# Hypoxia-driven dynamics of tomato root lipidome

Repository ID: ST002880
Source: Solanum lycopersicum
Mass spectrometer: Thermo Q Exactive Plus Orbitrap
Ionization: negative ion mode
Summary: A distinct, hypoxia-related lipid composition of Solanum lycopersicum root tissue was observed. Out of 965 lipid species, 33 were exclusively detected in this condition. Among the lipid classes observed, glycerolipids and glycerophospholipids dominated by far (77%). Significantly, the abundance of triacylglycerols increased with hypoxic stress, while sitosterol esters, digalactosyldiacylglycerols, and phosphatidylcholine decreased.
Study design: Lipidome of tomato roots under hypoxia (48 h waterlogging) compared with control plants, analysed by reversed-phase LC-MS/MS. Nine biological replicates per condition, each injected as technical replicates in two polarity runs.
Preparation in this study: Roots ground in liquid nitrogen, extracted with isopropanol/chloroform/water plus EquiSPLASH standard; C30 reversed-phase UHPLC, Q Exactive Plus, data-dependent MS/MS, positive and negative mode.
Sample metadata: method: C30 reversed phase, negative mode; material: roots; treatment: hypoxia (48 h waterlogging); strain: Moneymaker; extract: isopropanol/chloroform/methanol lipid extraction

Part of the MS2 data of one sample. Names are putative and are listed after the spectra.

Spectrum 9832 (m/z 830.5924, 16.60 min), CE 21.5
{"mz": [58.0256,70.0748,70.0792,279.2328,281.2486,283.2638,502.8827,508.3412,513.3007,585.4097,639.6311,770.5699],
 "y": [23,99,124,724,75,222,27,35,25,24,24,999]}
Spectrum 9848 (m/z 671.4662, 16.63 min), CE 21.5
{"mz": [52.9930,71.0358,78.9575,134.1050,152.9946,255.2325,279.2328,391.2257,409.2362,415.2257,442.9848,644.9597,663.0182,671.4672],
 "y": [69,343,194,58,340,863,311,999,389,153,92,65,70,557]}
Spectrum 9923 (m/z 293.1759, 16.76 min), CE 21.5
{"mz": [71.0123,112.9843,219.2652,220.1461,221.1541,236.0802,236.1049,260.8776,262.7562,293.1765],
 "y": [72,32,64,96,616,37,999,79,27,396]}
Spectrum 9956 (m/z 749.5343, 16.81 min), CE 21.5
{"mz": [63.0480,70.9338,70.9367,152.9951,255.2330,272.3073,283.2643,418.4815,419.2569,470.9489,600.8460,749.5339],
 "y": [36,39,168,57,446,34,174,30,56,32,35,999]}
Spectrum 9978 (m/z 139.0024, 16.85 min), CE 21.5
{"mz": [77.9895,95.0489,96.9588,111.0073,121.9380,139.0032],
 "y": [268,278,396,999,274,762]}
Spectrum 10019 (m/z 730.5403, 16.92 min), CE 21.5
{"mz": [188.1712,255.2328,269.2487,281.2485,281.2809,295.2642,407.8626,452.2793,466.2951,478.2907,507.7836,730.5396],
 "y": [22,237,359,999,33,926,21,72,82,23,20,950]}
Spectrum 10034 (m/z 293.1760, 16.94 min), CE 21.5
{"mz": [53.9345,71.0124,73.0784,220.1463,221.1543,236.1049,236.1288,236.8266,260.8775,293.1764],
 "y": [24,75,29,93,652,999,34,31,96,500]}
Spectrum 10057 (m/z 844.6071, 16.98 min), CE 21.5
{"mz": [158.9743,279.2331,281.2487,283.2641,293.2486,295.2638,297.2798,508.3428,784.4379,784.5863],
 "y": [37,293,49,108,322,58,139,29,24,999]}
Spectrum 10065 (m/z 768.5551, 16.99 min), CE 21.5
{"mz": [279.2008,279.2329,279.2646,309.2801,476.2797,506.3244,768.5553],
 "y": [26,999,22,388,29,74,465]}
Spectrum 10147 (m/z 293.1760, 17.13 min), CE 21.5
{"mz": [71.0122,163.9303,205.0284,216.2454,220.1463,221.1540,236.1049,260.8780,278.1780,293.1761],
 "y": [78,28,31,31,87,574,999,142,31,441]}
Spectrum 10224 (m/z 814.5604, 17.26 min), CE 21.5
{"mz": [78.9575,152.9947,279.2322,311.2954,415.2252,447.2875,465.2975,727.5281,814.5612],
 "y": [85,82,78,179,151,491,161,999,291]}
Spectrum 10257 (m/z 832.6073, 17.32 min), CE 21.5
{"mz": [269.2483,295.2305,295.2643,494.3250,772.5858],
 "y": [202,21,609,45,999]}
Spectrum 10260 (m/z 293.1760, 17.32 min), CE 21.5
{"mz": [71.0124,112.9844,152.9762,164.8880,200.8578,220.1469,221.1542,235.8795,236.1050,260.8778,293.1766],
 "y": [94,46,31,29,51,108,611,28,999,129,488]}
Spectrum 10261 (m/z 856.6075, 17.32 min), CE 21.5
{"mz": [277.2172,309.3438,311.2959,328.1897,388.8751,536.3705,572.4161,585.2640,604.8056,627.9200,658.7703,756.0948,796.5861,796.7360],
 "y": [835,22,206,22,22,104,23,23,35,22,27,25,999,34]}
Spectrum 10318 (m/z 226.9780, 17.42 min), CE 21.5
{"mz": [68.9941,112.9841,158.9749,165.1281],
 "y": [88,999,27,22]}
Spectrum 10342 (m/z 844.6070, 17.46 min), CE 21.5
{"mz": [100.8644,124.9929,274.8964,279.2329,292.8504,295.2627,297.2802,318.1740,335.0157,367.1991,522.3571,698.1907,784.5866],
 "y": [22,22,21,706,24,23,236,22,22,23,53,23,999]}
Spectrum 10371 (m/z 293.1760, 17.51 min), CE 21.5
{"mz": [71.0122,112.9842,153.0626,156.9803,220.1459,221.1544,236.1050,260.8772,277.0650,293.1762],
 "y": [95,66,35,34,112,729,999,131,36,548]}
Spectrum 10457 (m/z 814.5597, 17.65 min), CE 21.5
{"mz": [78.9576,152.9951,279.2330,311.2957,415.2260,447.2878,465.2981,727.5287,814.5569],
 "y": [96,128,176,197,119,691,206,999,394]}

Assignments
9832 (830.5924): phosphatidylcholine; PC 36:2; C44H84NO8P; [M+HCOO]-. Only the total of carbons and double bonds is known.
Peaks:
- 770.5699 = C43H81NO8P- (loss of C2H4O2)
- 283.2638 = C18H35O2-
- 281.2486 = C18H33O2-
- 279.2328 = C18H31O2-
9848 (671.4662): Level 3: PA 16:0_18:2 | C37H69O8P | [M-H]-. Double-bond positions are not determined.
Peaks:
- 671.4672 = C37H68O8P- (precursor)
- 415.2257 = C21H36O6P-
- 409.2362 = C19H38O7P-
- 391.2257 = C19H36O6P-
- 279.2328 = C18H31O2-
- 255.2325 = C16H31O2-
9923 (293.1759): C17H25O4-; most likely C17H26O4 as [M-H]-. No structure assigned.
Peaks:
- 293.1765 = C17H25O4- (precursor)
- 236.1049 = C13H16O4-•
- 221.1541 = C14H21O2- (loss of C3H4O2)
Ranked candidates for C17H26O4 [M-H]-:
- CC(C)(C)C1=CC(O)(CCC(=O)O)C=C(C(C)(C)C)C1=O: 0.37
- CCOC(=O)C1=CC(O)(C(C)(C)C)C(=O)C(C(C)(C)C)=C1: 0.04
- (3,5-ditert-butyl-4-hydroxyphenyl) 3-hydroxypropanoate, CC(C)(C)c1cc(OC(=O)CCO)cc(C(C)(C)C)c1O: 0.04
- not listed: 0.55
9956 (749.5343): [M-H]- of PG 16:0_18:0, C40H79O10P (rule-based lipid annotation).
Peaks:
- 749.5339 = C40H78O10P- (precursor)
- 419.2569 = C21H40O6P-
- 283.2643 = C18H35O2-
- 255.2330 = C16H31O2-
- 152.9951 = C3H6O5P-
9978 (139.0024): No confident match or formula.
10019 (730.5403): C40H77NO8P-; most likely C40H78NO8P as [M-H]-. No structure assigned. Class: Glycerophospholipids.
Peaks:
- 730.5396 = C40H77NO8P- (precursor)
- 452.2793 = C21H43NO7P-
- 295.2642 = C19H35O2-
- 281.2485 = C18H33O2-
- 269.2487 = C17H33O2-
- 255.2328 = C16H31O2-
10034 (293.1760): The ion is C17H25O4-.
Peaks:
- 293.1764 = C17H25O4- (precursor)
- 236.1049 = C13H16O4-•
- 221.1543 = C14H21O2- (loss of C3H4O2)
10057 (844.6071): [M+HCOO]- of PC 37:2, C45H86NO8P (rule-based lipid annotation).
Peaks:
- 784.5863 = C44H83NO8P- (loss of C2H4O2)
- 297.2798 = C19H37O2-
- 295.2638 = C19H35O2-
- 293.2486 = C19H33O2-
- 283.2641 = C18H35O2-
- 281.2487 = C18H33O2-
- 279.2331 = C18H31O2-
10065 (768.5551): [M-H]- of PE 18:2_20:1, C43H80NO8P (rule-based lipid annotation).
Peaks:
- 768.5553 = C43H79NO8P- (precursor)
- 506.3244 = C25H49NO7P-
- 309.2801 = C20H37O2-
- 279.2329 = C18H31O2-
10147 (293.1760): C17H25O4-; most likely C17H26O4 as [M-H]-. No structure assigned.
Peaks:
- 293.1761 = C17H25O4- (precursor)
- 236.1049 = C13H16O4-•
- 221.1540 = C14H21O2- (loss of C3H4O2)
Ranked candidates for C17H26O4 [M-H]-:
- CC(C)(C)C1=CC(O)(CCC(=O)O)C=C(C(C)(C)C)C1=O: 0.37
- CCOC(=O)C1=CC(O)(C(C)(C)C)C(=O)C(C(C)(C)C)=C1: 0.04
- (3,5-ditert-butyl-4-hydroxyphenyl) 3-hydroxypropanoate, CC(C)(C)c1cc(OC(=O)CCO)cc(C(C)(C)C)c1O: 0.04
- not listed: 0.55
10224 (814.5604): C44H81NO10P-; most likely C44H82NO10P as [M-H]-. No structure assigned. Class: Glycerophospholipids.
Peaks:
- 814.5612 = C44H81NO10P- (precursor)
- 727.5281 = C41H76O8P- (loss of C3H5NO2)
- 465.2975 = C23H46O7P-
- 447.2875 = C23H44O6P-
- 415.2252 = C21H36O6P-
- 311.2954 = C20H39O2-
- 279.2322 = C18H31O2-
- 152.9947 = C3H6O5P-
10257 (832.6073): [M+HCOO]- of PC 17:0_19:1, C44H86NO8P (rule-based lipid annotation).
Peaks:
- 772.5858 = C43H83NO8P- (loss of C2H4O2)
- 494.3250 = C24H49NO7P-
- 295.2643 = C19H35O2-
- 269.2483 = C17H33O2-
10260 (293.1760): C17H25O4-; most likely C17H26O4 as [M-H]-. No structure assigned.
Peaks:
- 293.1766 = C17H25O4- (precursor)
- 236.1050 = C13H16O4-•
- 221.1542 = C14H21O2- (loss of C3H4O2)
- 220.1469 = C14H20O2-•
Ranked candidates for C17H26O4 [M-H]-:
- CC(C)(C)C1=CC(O)(CCC(=O)O)C=C(C(C)(C)C)C1=O: 0.37
- CCOC(=O)C1=CC(O)(C(C)(C)C)C(=O)C(C(C)(C)C)=C1: 0.04
- (3,5-ditert-butyl-4-hydroxyphenyl) 3-hydroxypropanoate, CC(C)(C)c1cc(OC(=O)CCO)cc(C(C)(C)C)c1O: 0.04
- not listed: 0.55
10261 (856.6075): PC 18:3_20:0, C46H86NO8P, [M+HCOO]-; phosphatidylcholine by its class-specific fragments. Double-bond positions are not determined.
Peaks:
- 796.5861 = C45H83NO8P- (loss of C2H4O2)
- 536.3705 = C27H55NO7P-
- 311.2959 = C20H39O2-
- 277.2172 = C18H29O2-
10318 (226.9780): Not annotated.
10342 (844.6070): [M+HCOO]- of PC 18:2_19:0, C45H86NO8P (rule-based lipid annotation).
Peaks:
- 784.5866 = C44H83NO8P- (loss of C2H4O2)
- 522.3571 = C26H53NO7P-
- 297.2802 = C19H37O2-
- 279.2329 = C18H31O2-
10371 (293.1760): C17H25O4-; most likely C17H26O4 as [M-H]-. No structure assigned.
Peaks:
- 293.1762 = C17H25O4- (precursor)
- 236.1050 = C13H16O4-•
- 221.1544 = C14H21O2- (loss of C3H4O2)
- 220.1459 = C14H20O2-•
Ranked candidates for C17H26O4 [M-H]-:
- CC(C)(C)C1=CC(O)(CCC(=O)O)C=C(C(C)(C)C)C1=O: 0.37
- CCOC(=O)C1=CC(O)(C(C)(C)C)C(=O)C(C(C)(C)C)=C1: 0.04
- (3,5-ditert-butyl-4-hydroxyphenyl) 3-hydroxypropanoate, CC(C)(C)c1cc(OC(=O)CCO)cc(C(C)(C)C)c1O: 0.04
- not listed: 0.55
10457 (814.5597): C44H81NO10P-; most likely C44H82NO10P as [M-H]-. No structure assigned. Class: Glycerophospholipids.
Peaks:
- 814.5569 = C44H81NO10P- (precursor)
- 727.5287 = C41H76O8P- (loss of C3H5NO2)
- 465.2981 = C23H46O7P-
- 447.2878 = C23H44O6P-
- 415.2260 = C21H36O6P-
- 311.2957 = C20H39O2-
- 279.2330 = C18H31O2-
- 152.9951 = C3H6O5P-
